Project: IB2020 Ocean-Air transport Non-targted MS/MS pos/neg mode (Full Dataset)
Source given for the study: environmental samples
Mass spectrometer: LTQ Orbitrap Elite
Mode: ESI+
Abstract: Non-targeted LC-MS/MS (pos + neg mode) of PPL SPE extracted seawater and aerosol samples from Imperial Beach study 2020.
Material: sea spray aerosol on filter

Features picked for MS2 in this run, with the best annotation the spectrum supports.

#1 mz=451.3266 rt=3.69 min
210.1481 1000 C12H20NO2+
211.1514 124
227.1746 417 C12H23N2O2+
228.1587 177 C12H22NO3+
336.2270 158 C18H30N3O3+ (loss of C6H13NO)
337.2104 673 C18H29N2O4+ (loss of C6H14N2)
338.2141 135
354.2373 643 C18H32N3O4+ (loss of C6H11N)
355.2404 136
451.3232 157 C24H43N4O4+ precursor
Result: Likely formula C24H42N4O4 ([M+H]+, ion C24H43N4O4+). Estimated probability 0.85.
Chance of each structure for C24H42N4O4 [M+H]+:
- O=C1CCCCC(=O)NCCCCCCNC(=O)CCCCC(=O)NCCCCC=CN1 (in silico) 15%
- something else 85%

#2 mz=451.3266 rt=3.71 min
98.0960 95 C6H12N+
208.1327 123 C12H18NO2+
209.1643 76 C12H21N2O+
210.1482 1000 C12H20NO2+
227.1747 417 C12H23N2O2+
228.1588 170 C12H22NO3+
336.2272 200 C18H30N3O3+ (loss of C6H13NO)
337.2110 818 C18H29N2O4+ (loss of C6H14N2)
354.2376 790 C18H32N3O4+ (loss of C6H11N)
451.3227 363 C24H43N4O4+ precursor
Result: Likely formula C24H42N4O4 ([M+H]+, ion C24H43N4O4+). Class: Lactams. Estimated probability 0.85.
Chance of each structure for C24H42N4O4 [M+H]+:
- O=C1CCCCC(=O)NCCCCCCNC(=O)CCCCC(=O)NCCCCC=CN1 (in silico) 15%
- something else 85%

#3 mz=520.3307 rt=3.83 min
87.0434 65 C4H7O2+
89.0591 900 C4H9O2+ from *CCOCCO
107.0696 62
117.0901 21
131.0698 56 C6H11O3+
133.0853 1000 C6H13O3+ from *CCOCCOCCO
151.0956 23
175.0963 27 C8H15O4+
177.1113 214 C8H17O4+ from *CCOCCOCCOCCO
Result: C22H46O12, seen as [M+NH4]+. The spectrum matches undecaethylene glycol, C(COCCOCCOCCOCCOCCOCCO)OCCOCCOCCOCCO (MSI level 2). Stereochemistry is not determined.

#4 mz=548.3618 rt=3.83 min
69.9323 64
87.0436 72 C4H7O2+
89.0592 822 C4H9O2+
122.1314 65
122.9655 70
133.0852 1000 C6H13O3+
158.1888 67 C10H24N+
177.1121 212 C8H17O4+
362.0975 73
460.5237 63
Result: Likely formula C24H50O12 ([M+NH4]+, ion C24H54NO12+). Class: Organooxygen compounds. Estimated probability 0.91.
Chance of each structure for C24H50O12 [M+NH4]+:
- CCOCCOCCOCCOCCOCCOCCOCCOCCOCCOCCOCCO (in silico) 13%
- something else 87%

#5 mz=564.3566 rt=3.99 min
87.0436 96 C4H7O2+
89.0592 949 C4H9O2+
107.0698 78
131.0698 49 C6H11O3+
133.0855 1000 C6H13O3+
175.0959 28 C8H15O4+
177.1116 223 C8H17O4+
221.1376 21 C10H21O5+
Result: C24H50O13, [M+NH4]+: dodecaethylene glycol or an isomer (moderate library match). C(COCCOCCOCCOCCO)OCCOCCOCCOCCOCCOCCOCCO

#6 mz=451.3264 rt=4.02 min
100.1115 19 C6H14N+
207.1485 43 C12H19N2O+
208.1324 28 C12H18NO2+
209.1640 39 C12H21N2O+
210.1482 21 C12H20NO2+
226.1898 11 C12H24N3O+
324.2635 33 C18H34N3O2+ (loss of C6H9NO2)
334.2110 31 C18H28N3O3+ (loss of C6H15NO)
433.3155 123 C24H41N4O3+ (loss of H2O)
451.3257 1000 C24H43N4O4+ precursor
Result: Likely formula C24H42N4O4 ([M+H]+, ion C24H43N4O4+). Estimated probability 0.88.
Chance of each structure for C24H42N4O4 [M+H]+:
- O=C1CCCCC(=O)NCCCCCCNC(=O)CCCCC(=O)NCCCCC=CN1 (in silico) 17%
- something else 83%

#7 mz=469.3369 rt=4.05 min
210.1482 1000 C12H20NO2+
226.1431 834 C12H20NO3+
227.1746 242 C12H23N2O2+
228.1586 244 C12H22NO3+
244.2012 300 C12H26N3O2+
325.2475 371 C18H33N2O3+ (loss of C6H12N2O2)
337.2111 509 C18H29N2O4+ (loss of C6H16N2O)
342.2739 284 C18H36N3O3+ (loss of C6H9NO2)
354.2374 307 C18H32N3O4+ (loss of C6H13NO)
452.3103 246 C24H42N3O5+ (loss of NH3)
Result: Likely formula C24H44N4O5 ([M+H]+, ion C24H45N4O5+). Class: Fatty Acyls. Estimated probability 0.97.

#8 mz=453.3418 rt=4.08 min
209.1643 48 C12H21N2O+
213.1955 36 C12H25N2O+
226.1906 23 C12H24N3O+
322.2479 101 C18H32N3O2+ (loss of C6H13NO2)
326.2791 117 C18H36N3O2+ (loss of C6H9NO2)
327.2826 20
340.2578 31 C18H34N3O3+ (loss of C6H11NO)
435.3316 543 C24H43N4O3+ (loss of H2O)
436.3348 142
453.3419 1000 C24H45N4O4+ precursor
Result: Ion formula C24H45N4O4+; adduct and structure open. Estimated probability 0.98.

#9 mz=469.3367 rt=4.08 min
210.1482 1000 C12H20NO2+
226.1431 842 C12H20NO3+
227.1746 258 C12H23N2O2+
228.1587 254 C12H22NO3+
244.2011 303 C12H26N3O2+
325.2471 354 C18H33N2O3+ (loss of C6H12N2O2)
337.2104 465 C18H29N2O4+ (loss of C6H16N2O)
342.2739 262 C18H36N3O3+ (loss of C6H9NO2)
354.2374 288 C18H32N3O4+ (loss of C6H13NO)
452.3101 230 C24H42N3O5+ (loss of NH3)
Result: Likely formula C24H44N4O5 ([M+H]+, ion C24H45N4O5+). Estimated probability 0.97.

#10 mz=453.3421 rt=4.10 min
100.1116 40 C6H14N+
209.1643 132 C12H21N2O+
210.1478 58 C12H20NO2+
210.1671 31
226.1908 33 C12H24N3O+
326.2790 28 C18H36N3O2+ (loss of C6H9NO2)
336.2267 47 C18H30N3O3+ (loss of C6H15NO)
435.3319 125 C24H43N4O3+ (loss of H2O)
436.3349 115
453.3421 1000 C24H45N4O4+ precursor
Result: Ion formula C24H45N4O4+; adduct and structure open. Estimated probability 1.00.

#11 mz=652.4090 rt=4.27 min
87.0436 137 C4H7O2+
89.0592 1000 C4H9O2+
107.0699 70
117.0903 23 C6H13O2+
131.0697 62 C6H11O3+
133.0854 971 C6H13O3+
151.0962 23
175.0961 36 C8H15O4+
177.1116 200 C8H17O4+
Result: Tentative: HO-PEG14-OH (C28H58O15, [M+NH4]+), OCCOCCOCCOCCOCCOCCOCCOCCOCCOCCOCCOCCOCCOCCO, or a close isomer.

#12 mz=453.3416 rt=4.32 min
100.1114 26 C6H14N+
209.1640 123 C12H21N2O+
210.1482 99 C12H20NO2+
226.1905 65 C12H24N3O+
322.2475 41 C18H32N3O2+ (loss of C6H13NO2)
326.2787 41 C18H36N3O2+ (loss of C6H9NO2)
336.2263 96 C18H30N3O3+ (loss of C6H15NO)
435.3311 391 C24H43N4O3+ (loss of H2O)
436.3341 109
453.3413 1000 C24H45N4O4+ precursor
Result: Ion formula C24H45N4O4+; adduct and structure open. Estimated probability 1.00.

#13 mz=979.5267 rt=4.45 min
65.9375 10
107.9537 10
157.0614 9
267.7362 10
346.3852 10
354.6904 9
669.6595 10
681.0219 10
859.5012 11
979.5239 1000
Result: Not annotated.

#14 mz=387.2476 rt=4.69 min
100.1116 63 C6H14N+
210.1483 1000 C12H20NO2+ (loss of C7H15NO4)
211.1516 159
227.1748 73 C12H23N2O2+ (loss of C7H12O4)
228.1588 259 C12H22NO3+ (loss of C7H13NO3)
242.1744 231 C13H24NO3+ (loss of C6H11NO3)
259.2008 54 C13H27N2O3+ (loss of C6H8O3)
337.2112 183 C18H29N2O4+ (loss of CH6O2)
338.2144 52
369.2374 79 C19H33N2O5+ (loss of H2O)
Result: Likely formula C19H34N2O6 ([M+H]+, ion C19H35N2O6+). Estimated probability 0.97.

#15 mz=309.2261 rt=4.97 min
57.0331 46 C3H5O+
59.0487 1000 C3H7O+
99.0798 45 C6H11O+
101.0954 32
117.0904 778 C6H13O2+ (loss of C9H20O4)
147.1162 35
165.1265 52 C11H17O+ (loss of C4H16O5)
175.1320 95 C9H19O3+ (loss of C6H14O3)
292.1980 98
309.2278 30 C15H33O6+ precursor
Result: Ion formula C15H33O6+; adduct and structure open. Class: Organooxygen compounds. Possibly formed in the source. Estimated probability 1.00.

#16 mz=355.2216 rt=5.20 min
128.0701 76 C6H10NO2+
140.0701 38
182.1533 41 C11H20NO+ (loss of C7H11NO4)
210.1481 1000 C12H20NO2+ (loss of C6H11NO3)
211.1513 23
227.1746 65 C12H23N2O2+ (loss of C6H8O3)
228.1586 128 C12H22NO3+ (loss of C6H9NO2)
309.2162 27
337.2110 283 C18H29N2O4+ (loss of H2O)
355.2205 41 C18H31N2O5+ precursor
Result: Likely formula C18H30N2O5 ([M+H]+, ion C18H31N2O5+). Estimated probability 0.70.

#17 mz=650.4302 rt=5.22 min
59.0494 51 C3H7O+
87.0434 158 C4H7O2+
89.0591 1000 C4H9O2+
103.0748 47 C5H11O2+
107.0695 83 C4H11O3+
117.0907 60 C6H13O2+
131.0697 69 C6H11O3+
133.0853 914 C6H13O3+
147.1012 52 C7H15O3+
177.1113 180 C8H17O4+
Result: Likely formula C29H60O14 ([M+NH4]+, ion C29H64NO14+). Estimated probability 0.92.

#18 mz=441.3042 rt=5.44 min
57.0341 215 C3H5O+
59.0496 470 C3H7O+
75.0435 598 C3H7O2+
103.0748 230 C5H11O2+
113.0590 216 C6H9O2+
115.0747 664 C6H11O2+
117.0904 397 C6H13O2+
133.0853 1000 C6H13O3+
173.1165 413 C9H17O3+
191.1271 216 C9H19O4+
Result: Likely formula C21H44O9 ([M+H]+, ion C21H45O9+). Estimated probability 0.94.

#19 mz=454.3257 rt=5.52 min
182.1533 41 C11H20NO+
209.1643 51 C12H21N2O+
210.1481 1000 C12H20NO2+
211.1514 79
228.1586 132 C12H22NO3+
309.2523 127 C18H33N2O2+ (loss of C6H11NO3)
337.2105 116 C18H29N2O4+ (loss of C6H15NO)
355.2214 83 C18H31N2O5+ (loss of C6H13N)
436.3148 103 C24H42N3O4+ (loss of H2O)
454.3258 226 C24H44N3O5+ precursor
Result: Ion formula C24H44N3O5+; adduct and structure open. Estimated probability 0.99.

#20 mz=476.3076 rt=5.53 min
228.1591 10 C12H22NO3+
232.1088 9
331.2130 5
348.2607 19 C18H35N3NaO2+ (loss of C6H8O3)
377.2028 7 C18H30N2NaO5+ (loss of C6H13N)
458.2270 7
476.3079 1000 C24H43N3NaO5+ precursor
Result: Ion formula C24H43N3NaO5+; adduct and structure open. Another ion of the same compound would help confirm this. Estimated probability 0.97.

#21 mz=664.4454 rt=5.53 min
59.0495 66 C3H7O+
87.0437 91 C4H7O2+
89.0592 927 C4H9O2+
101.0592 66 C5H9O2+
103.0748 179 C5H11O2+
129.0904 86 C7H13O2+
133.0855 1000 C6H13O3+
147.1006 276 C7H15O3+
177.1109 133 C8H17O4+
191.1269 79 C9H19O4+
Result: Likely formula C30H62O14 ([M+NH4]+, ion C30H66NO14+). Estimated probability 0.95.

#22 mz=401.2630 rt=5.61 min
100.1116 109 C6H14N+
114.0909 59 C6H12NO+
210.1482 1000 C12H20NO2+ (loss of C8H17NO4)
227.1747 70 C12H23N2O2+ (loss of C8H14O4)
228.1587 198 C12H22NO3+ (loss of C8H15NO3)
242.1743 565 C13H24NO3+ (loss of C7H13NO3)
259.2008 210 C13H27N2O3+ (loss of C7H10O3)
337.2112 202 C18H29N2O4+ (loss of C2H8O2)
369.2373 180 C19H33N2O5+ (loss of CH4O)
401.2632 32 C20H37N2O6+ precursor
Result: Likely formula C20H36N2O6 ([M+H]+, ion C20H37N2O6+). Class: Fatty Acyls. Estimated probability 0.99.
Chance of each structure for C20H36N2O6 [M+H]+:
- COC(=O)CCCCC(=O)NCCCCCCNC(=O)CCCCC(=O)OC 24%
- O=C(O)CCCCCC(=O)NCCCCCCNC(=O)CCCCCC(=O)O 3%
- something else 73%

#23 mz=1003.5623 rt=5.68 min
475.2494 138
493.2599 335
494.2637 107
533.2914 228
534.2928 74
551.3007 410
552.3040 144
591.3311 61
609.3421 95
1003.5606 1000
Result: No confident match or formula.

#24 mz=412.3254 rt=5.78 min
59.0495 501 C3H7O+
89.0593 80 C4H9O2+
99.0797 57 C6H11O+
115.0751 83 C6H11O2+
117.0906 1000 C6H13O2+
133.0853 75 C6H13O3+
175.1326 332 C9H19O3+
193.1438 49
233.1735 119
367.2686 82 C18H39O7+ (loss of C2H7N)
Result: Likely formula C20H42O7 ([M+NH4]+, ion C20H46NO7+). Estimated probability 0.95.
Chance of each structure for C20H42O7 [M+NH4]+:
- CCOC(C)COC(C)COC(C)COC(C)COC(C)COC(C)CO 24%
- CCOCC(C)OCC(C)OCC(C)OCC(C)OCC(C)OCC(C)O 20%
- something else 56%

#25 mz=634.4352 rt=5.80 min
59.0496 133 C3H7O+
87.0435 127 C4H7O2+
89.0591 1000 C4H9O2+
101.0590 153 C5H9O2+
103.0747 405 C5H11O2+
107.0696 101 C4H11O3+
133.0853 732 C6H13O3+
147.1010 427 C7H15O3+
177.1115 92 C8H17O4+
191.1268 108 C9H19O4+
Result: Likely formula C29H60O13 ([M+NH4]+, ion C29H64NO13+). Estimated probability 0.95.

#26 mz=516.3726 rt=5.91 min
59.0497 252 C3H7O+
73.0279 176 C3H5O2+
75.0436 345 C3H7O2+
89.0590 179 C4H9O2+
113.0590 199 C6H9O2+
115.0748 620 C6H11O2+
117.0904 388 C6H13O2+
133.0853 1000 C6H13O3+
173.1165 499 C9H17O3+
191.1273 387 C9H19O4+
Result: Likely formula C24H50O10 ([M+NH4]+, ion C24H54NO10+). Estimated probability 0.95.

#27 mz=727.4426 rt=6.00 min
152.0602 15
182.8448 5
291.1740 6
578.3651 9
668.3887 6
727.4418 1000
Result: No annotation.

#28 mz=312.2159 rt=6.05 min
149.1320 384 C11H17+ (loss of C6H13NO4)
167.1425 220 C11H19O+ (loss of C6H11NO3)
184.1690 132 C11H22NO+ (loss of C6H8O3)
250.2159 23
266.2107 183 C16H28NO2+ (loss of CH2O2)
276.1950 39
294.2054 1000 C17H28NO3+ (loss of H2O)
312.2166 53 C17H30NO4+ precursor
Result: Ion formula C17H30NO4+; adduct and structure open. Estimated probability 1.00.

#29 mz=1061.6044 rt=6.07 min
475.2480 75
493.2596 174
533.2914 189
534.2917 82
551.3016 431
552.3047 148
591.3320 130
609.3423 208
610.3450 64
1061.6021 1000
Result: Unassigned.

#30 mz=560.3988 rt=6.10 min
59.0495 437 C3H7O+
87.0438 121 C4H7O2+
89.0592 887 C4H9O2+
101.0592 233 C5H9O2+
103.0748 1000 C5H11O2+
117.0905 175 C6H13O2+
133.0854 446 C6H13O3+
147.1010 714 C7H15O3+
161.1168 224 C8H17O3+
205.1430 109 C10H21O4+
Result: Likely formula C26H54O11 ([M+NH4]+, ion C26H58NO11+). Estimated probability 0.96.

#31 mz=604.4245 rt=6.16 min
59.0495 395 C3H7O+
87.0435 145 C4H7O2+
89.0591 1000 C4H9O2+
101.0590 224 C5H9O2+
103.0748 812 C5H11O2+
133.0852 583 C6H13O3+
147.1007 617 C7H15O3+
161.1164 179 C8H17O3+
191.1271 106 C9H19O4+
205.1414 127
Result: Likely formula C28H58O12 ([M+NH4]+, ion C28H62NO12+). Class: Organooxygen compounds. Estimated probability 0.93.

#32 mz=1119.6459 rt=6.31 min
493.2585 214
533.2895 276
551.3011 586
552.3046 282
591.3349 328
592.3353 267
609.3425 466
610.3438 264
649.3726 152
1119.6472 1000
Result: No confident match or formula.

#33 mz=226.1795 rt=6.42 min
81.0695 57 C6H9+ (loss of C7H15NO2)
83.0851 59 C6H11+ (loss of C7H13NO2)
95.0851 55 C7H11+ (loss of C6H13NO2)
163.1477 242 C12H19+ (loss of CH5NO2)
173.1320 64 C13H17+ (loss of 2 H2O + NH3)
180.1742 419 C12H22N+ (loss of CH2O2)
181.1582 119 C12H21O+ (loss of CH3NO)
198.1848 145 C12H24NO+ (loss of CO)
208.1690 86 C13H22NO+ (loss of H2O)
226.1796 1000 C13H24NO2+ precursor
Result: Ion formula C13H24NO2+; adduct and structure open. Estimated probability 1.00.

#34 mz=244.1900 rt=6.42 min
163.1475 88 C12H19+ (loss of CH7NO3)
173.1316 30
180.1741 149 C12H22N+ (loss of CH2O2 + H2O)
181.1583 71 C12H21O+ (loss of CH5NO2)
198.1844 79 C12H24NO+ (loss of CH2O2)
208.1690 46 C13H22NO+ (loss of 2 H2O)
226.1794 1000 C13H24NO2+ (loss of H2O)
227.1634 40
Result: Likely formula C13H25NO3 ([M+H]+, ion C13H26NO3+). Estimated probability 0.94.
Chance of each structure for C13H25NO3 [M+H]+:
- 13-amino-13-oxotridecanoic acid, NC(=O)CCCCCCCCCCCC(=O)O (in silico) 21%
- something else 79%

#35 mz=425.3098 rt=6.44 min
57.0330 48 C3H5O+
59.0487 1000 C3H7O+
60.0521 50
99.0799 56 C6H11O+
101.0957 40 C6H13O+
115.0749 73
117.0905 992 C6H13O2+
118.0938 81
135.1013 35
175.1323 175 C9H19O3+
Result: [M+H]+ of PPG (7) (C21H44O8); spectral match. CC(O)COC(C)COC(C)COC(C)COC(C)COC(C)COC(C)CO A positional isomer or stereoisomer could give the same spectrum.

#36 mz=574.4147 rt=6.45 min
59.0498 240 C3H7O+
75.0435 405 C3H7O2+
99.0798 238 C6H11O+
101.0591 416 C5H9O2+
113.0590 236 C6H9O2+
115.0748 851 C6H11O2+
117.0904 537 C6H13O2+
133.0853 1000 C6H13O3+
173.1164 618 C9H17O3+
191.1270 393 C9H19O4+
Result: Likely formula C27H56O11 ([M+NH4]+, ion C27H60NO11+). Estimated probability 0.95.

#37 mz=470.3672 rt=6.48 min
57.0331 46 C3H5O+
59.0487 622 C3H7O+
60.0520 40
99.0799 56 C6H11O+
115.0748 71 C6H11O2+
117.0904 1000 C6H13O2+
118.0937 98
135.1015 40 C6H15O3+
175.1322 340 C9H19O3+
233.1789 78
Result: Likely formula C23H48O8 ([M+NH4]+, ion C23H52NO8+). Estimated probability 0.96.
Chance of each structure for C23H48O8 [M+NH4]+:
- CCOCC(C)OCC(C)OCC(C)OCC(C)OCC(C)OCC(C)OCC(C)O 19%
- CCOC(C)COC(C)COC(C)COC(C)COC(C)COC(C)COC(C)CO 18%
- something else 63%

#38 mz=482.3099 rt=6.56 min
186.1119 1000 C9H16NO3+
187.1154 59
230.1380 79 C11H20NO4+
252.1588 33
446.2889 35
464.2993 248 C26H42NO6+ (loss of H2O)
465.3029 52
482.3103 161 C26H44NO7+ precursor
Result: Ion formula C26H44NO7+; adduct and structure open. Estimated probability 0.99.
